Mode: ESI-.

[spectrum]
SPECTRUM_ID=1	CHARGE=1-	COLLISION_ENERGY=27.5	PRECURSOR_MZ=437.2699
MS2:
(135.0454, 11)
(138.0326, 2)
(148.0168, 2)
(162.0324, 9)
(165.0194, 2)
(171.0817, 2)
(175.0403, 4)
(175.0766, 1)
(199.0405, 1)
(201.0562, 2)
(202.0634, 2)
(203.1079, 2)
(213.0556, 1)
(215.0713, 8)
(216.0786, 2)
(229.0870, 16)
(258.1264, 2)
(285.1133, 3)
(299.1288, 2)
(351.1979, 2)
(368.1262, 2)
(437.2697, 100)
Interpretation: Fragment formulas: 285.1133 C17H17O4-, 229.0870 C14H13O3-, 215.0713 C13H11O3-, 203.1079 C13H15O2-, 175.0403 C10H7O3-, 135.0454 C8H7O2-. Ion formula probably C28H37O4-.

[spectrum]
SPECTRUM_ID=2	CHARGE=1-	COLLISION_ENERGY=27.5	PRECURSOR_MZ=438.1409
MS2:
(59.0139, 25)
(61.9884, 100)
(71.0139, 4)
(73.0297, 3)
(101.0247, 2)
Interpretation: Level 4: C20H24NO10-.

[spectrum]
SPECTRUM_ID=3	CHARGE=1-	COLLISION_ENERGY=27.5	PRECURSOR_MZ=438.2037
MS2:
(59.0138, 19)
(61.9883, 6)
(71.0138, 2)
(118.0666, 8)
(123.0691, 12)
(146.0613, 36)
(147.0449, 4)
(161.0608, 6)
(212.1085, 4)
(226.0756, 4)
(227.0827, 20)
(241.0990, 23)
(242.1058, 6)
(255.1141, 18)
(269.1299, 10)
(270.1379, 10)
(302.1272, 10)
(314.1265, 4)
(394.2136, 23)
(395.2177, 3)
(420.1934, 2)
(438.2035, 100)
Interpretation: Ion formula probably C24H28N3O5-.

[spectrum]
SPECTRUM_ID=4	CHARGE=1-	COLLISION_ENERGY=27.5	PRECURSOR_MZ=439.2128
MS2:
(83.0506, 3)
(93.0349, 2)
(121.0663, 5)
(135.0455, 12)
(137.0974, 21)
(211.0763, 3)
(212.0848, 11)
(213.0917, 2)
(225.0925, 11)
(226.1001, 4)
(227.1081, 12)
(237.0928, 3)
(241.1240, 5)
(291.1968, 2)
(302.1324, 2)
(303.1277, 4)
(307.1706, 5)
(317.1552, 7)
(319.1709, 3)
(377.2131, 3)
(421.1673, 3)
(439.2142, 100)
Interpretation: Composition C26H31O6-; not identified further.

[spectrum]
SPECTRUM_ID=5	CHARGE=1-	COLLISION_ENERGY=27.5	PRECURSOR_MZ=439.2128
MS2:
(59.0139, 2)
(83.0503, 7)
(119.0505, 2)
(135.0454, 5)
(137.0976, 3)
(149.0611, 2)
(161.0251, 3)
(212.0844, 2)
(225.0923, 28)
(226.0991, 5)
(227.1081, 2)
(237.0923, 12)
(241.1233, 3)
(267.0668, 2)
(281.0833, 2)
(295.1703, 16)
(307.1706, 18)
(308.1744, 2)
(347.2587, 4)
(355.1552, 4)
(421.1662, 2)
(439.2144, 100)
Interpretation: Assigned ions: 307.1706 C21H23O2-, 295.1703 C20H23O2-, 237.0923 C16H13O2-, 225.0923 C15H13O2-. Composition C26H31O6-; not identified further.

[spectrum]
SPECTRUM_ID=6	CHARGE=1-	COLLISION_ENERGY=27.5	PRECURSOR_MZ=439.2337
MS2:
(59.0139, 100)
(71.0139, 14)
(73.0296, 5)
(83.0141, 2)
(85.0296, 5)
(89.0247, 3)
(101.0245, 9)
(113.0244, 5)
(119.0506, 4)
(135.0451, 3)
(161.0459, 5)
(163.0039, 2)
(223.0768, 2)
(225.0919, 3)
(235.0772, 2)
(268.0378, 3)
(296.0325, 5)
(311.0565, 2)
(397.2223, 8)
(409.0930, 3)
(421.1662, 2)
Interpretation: C23H35O8-; most likely C23H36O8 as [M-H]-. No structure assigned. Likely class: Prenol lipids.

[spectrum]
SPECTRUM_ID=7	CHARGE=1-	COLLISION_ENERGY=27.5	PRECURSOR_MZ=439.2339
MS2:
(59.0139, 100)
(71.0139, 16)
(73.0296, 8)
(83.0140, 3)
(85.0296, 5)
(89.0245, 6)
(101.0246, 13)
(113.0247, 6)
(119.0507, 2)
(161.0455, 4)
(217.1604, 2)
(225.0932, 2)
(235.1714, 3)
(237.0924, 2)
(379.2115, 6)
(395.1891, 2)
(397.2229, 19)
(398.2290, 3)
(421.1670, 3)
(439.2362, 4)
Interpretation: C23H35O8-; most likely C23H36O8 as [M-H]-. No structure assigned.

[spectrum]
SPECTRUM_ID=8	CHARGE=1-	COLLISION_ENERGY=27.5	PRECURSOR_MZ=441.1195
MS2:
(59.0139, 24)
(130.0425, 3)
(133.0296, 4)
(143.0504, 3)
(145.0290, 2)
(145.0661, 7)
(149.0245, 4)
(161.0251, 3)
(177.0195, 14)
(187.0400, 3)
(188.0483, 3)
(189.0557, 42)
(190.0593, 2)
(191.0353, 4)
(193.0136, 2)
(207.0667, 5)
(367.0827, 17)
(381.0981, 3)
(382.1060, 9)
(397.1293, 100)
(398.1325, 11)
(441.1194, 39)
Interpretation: Composition C23H21O9-; not identified further.

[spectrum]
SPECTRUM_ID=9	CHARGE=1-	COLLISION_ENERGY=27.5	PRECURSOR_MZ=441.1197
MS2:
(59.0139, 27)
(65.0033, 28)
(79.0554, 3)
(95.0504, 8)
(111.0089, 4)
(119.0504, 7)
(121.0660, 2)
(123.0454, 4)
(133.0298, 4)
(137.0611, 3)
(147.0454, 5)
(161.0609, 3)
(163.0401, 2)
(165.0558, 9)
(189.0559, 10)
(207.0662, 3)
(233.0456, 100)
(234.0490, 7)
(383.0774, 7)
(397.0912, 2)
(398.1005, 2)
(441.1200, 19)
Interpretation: Assigned ions: 233.0456 C12H9O5-, 65.0033 C4HO-. C23H21O9-; most likely C23H22O9 as [M-H]-. No structure assigned.

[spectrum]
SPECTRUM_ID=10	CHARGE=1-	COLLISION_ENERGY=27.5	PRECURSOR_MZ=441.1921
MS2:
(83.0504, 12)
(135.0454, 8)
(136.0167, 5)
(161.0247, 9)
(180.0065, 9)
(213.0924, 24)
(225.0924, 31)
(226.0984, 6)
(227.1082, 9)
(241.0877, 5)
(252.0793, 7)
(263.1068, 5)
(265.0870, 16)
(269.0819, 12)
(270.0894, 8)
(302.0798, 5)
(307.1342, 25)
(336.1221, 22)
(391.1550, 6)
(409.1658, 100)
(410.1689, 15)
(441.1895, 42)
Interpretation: Fragment formulas: 409.1658 C24H25O6-, 307.1342 C20H19O3-, 225.0924 C15H13O2-. C25H29O7-; most likely C25H30O7 as [M-H]-. No structure assigned.

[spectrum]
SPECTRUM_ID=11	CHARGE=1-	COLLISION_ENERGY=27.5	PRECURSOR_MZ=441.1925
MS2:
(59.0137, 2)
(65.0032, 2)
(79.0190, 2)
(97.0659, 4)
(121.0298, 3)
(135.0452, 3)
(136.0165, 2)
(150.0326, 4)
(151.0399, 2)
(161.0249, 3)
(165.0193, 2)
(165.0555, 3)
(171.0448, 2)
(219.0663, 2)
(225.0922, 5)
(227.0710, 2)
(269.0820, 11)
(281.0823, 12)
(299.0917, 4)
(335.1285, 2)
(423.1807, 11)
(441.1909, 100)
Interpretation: Peaks explained: 423.1807 C25H27O6-, 281.0823 C17H13O4-, 269.0820 C16H13O4-, 225.0922 C15H13O2-. C25H29O7-; most likely C25H30O7 as [M-H]-. No structure assigned.

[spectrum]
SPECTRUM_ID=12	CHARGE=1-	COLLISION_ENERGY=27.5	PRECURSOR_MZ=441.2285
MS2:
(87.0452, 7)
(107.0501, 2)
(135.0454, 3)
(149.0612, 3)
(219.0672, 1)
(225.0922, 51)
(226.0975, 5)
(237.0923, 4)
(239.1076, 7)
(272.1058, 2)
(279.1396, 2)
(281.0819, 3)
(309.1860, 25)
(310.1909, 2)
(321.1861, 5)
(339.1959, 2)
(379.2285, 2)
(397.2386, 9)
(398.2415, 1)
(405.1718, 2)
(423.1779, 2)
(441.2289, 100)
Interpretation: C26H33O6-; most likely C26H34O6 as [M-H]-. No structure assigned.
Ranked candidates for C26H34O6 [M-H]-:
- 0.19 COc1cc(CCc2ccccc2)c(C(=O)O)c(O)c1CC=C(C)CCC(O)C(C)(C)O (in silico)
- 0.81 not listed

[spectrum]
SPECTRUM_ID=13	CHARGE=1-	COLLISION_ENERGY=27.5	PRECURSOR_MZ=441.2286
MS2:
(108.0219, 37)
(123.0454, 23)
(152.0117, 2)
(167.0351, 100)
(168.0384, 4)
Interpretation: C26H33O6-; most likely C26H34O6 as [M-H]-. No structure assigned.

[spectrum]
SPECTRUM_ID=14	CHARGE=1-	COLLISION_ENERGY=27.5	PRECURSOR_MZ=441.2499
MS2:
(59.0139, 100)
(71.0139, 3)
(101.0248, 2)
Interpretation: Composition C23H37O8-; not identified further.

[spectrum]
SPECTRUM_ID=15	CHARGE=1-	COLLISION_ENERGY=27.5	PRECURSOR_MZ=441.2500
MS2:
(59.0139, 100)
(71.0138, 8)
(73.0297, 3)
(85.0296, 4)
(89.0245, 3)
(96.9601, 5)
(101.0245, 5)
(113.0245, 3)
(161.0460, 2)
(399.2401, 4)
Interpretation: Composition C23H37O8-; not identified further.

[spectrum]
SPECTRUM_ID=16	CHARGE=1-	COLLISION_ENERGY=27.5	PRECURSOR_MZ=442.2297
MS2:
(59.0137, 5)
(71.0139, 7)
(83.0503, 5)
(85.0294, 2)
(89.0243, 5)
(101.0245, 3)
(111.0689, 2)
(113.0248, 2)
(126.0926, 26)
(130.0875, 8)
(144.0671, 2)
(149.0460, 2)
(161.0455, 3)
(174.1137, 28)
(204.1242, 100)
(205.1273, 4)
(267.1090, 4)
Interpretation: Peaks explained: 204.1242 C9H18NO4-, 174.1137 C8H16NO3-, 130.0875 C6H12NO2-, 126.0926 C7H12NO-, 83.0503 C5H7O-, 71.0139 C3H3O2-. The ion is best explained as C18H36NO11-.

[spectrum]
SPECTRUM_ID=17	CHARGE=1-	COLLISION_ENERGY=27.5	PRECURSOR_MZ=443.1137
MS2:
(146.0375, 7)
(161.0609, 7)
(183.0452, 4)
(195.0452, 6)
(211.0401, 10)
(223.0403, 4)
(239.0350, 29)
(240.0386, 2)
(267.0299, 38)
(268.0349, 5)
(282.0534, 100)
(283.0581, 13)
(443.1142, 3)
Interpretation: C26H19O7-; most likely C26H20O7 as [M-H]-. No structure assigned. Likely class: Isoflavonoids.

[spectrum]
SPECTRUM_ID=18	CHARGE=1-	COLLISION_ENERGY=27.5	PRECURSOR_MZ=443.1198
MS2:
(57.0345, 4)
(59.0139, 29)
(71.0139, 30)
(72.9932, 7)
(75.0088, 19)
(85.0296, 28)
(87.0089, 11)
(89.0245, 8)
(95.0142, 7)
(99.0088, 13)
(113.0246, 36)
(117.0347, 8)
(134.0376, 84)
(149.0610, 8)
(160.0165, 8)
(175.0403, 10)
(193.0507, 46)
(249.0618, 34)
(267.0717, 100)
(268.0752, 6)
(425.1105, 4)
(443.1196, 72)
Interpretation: Composition C19H23O12-; not identified further.

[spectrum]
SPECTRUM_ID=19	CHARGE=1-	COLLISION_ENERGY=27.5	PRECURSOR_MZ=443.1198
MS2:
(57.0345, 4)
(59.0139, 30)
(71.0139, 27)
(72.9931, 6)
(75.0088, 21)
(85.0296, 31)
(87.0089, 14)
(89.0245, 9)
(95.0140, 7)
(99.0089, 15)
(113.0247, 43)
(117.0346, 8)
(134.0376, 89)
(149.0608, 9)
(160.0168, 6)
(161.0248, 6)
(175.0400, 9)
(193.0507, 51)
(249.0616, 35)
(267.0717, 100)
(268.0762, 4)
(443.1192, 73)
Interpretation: Composition C19H23O12-; not identified further.

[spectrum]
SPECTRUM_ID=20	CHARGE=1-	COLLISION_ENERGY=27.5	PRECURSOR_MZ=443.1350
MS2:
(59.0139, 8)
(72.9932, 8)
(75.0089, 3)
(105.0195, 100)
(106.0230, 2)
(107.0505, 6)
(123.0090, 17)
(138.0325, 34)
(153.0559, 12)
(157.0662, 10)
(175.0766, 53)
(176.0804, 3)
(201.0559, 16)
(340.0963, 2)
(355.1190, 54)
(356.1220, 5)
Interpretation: Assigned ions: 355.1190 C20H19O6-, 175.0766 C11H11O2-, 105.0195 C3H5O4-. C23H23O9-; most likely C23H24O9 as [M-H]-. No structure assigned.

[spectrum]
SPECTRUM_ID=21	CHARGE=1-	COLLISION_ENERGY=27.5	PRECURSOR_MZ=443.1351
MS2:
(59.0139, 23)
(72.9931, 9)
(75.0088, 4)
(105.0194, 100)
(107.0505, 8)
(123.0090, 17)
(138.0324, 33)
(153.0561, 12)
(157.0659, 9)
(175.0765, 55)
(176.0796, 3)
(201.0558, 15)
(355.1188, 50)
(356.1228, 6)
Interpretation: C23H23O9-; most likely C23H24O9 as [M-H]-. No structure assigned. Likely class: Benzene and substituted derivatives.

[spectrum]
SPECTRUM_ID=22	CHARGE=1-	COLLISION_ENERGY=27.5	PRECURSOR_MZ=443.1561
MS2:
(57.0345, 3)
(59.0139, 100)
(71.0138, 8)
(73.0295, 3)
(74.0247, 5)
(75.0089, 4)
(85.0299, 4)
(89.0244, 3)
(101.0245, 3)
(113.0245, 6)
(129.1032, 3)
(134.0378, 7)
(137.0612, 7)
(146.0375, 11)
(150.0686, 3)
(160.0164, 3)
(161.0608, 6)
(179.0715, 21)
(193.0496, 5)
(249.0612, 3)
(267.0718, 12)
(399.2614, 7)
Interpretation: Composition C20H27O11-; not identified further.

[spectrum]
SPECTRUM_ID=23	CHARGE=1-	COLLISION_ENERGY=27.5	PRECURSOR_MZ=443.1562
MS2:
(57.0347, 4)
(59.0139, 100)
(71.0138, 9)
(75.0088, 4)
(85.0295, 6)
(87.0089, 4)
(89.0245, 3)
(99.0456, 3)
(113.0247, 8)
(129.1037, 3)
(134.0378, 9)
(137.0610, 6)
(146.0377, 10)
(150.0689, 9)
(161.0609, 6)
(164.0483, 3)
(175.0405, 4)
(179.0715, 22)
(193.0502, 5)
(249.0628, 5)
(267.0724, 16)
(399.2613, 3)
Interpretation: Composition C20H27O11-; not identified further.

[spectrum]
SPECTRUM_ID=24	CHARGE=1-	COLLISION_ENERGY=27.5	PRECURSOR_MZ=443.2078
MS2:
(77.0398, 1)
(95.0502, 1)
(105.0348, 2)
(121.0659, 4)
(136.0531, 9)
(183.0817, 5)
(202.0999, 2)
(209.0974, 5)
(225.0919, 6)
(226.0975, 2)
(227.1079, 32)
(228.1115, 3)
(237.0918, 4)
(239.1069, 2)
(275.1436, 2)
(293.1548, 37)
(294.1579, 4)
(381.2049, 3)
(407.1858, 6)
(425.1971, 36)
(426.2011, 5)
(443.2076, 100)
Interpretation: Assigned ions: 425.1971 C25H29O6-, 293.1548 C20H21O2-, 227.1079 C15H15O2-. C25H31O7-; most likely C25H32O7 as [M-H]-. No structure assigned.

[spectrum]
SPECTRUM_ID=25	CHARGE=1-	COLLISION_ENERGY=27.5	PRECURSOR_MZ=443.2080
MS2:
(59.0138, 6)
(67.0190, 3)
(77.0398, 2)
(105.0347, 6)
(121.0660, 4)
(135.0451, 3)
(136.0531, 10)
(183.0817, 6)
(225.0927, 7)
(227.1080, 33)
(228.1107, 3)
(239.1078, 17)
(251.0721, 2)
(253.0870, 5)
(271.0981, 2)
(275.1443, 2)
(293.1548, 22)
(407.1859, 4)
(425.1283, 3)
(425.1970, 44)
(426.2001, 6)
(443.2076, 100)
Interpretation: Fragments: 425.1970 C25H29O6-, 293.1548 C20H21O2-, 227.1080 C15H15O2-. C25H31O7-; most likely C25H32O7 as [M-H]-. No structure assigned.

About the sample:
Study organism: Amorpha fruticosa
Acquired on: Q Exactive
Project: Reference metabolome of Amorpha fruticosa, several tissues, redundant spectra removed
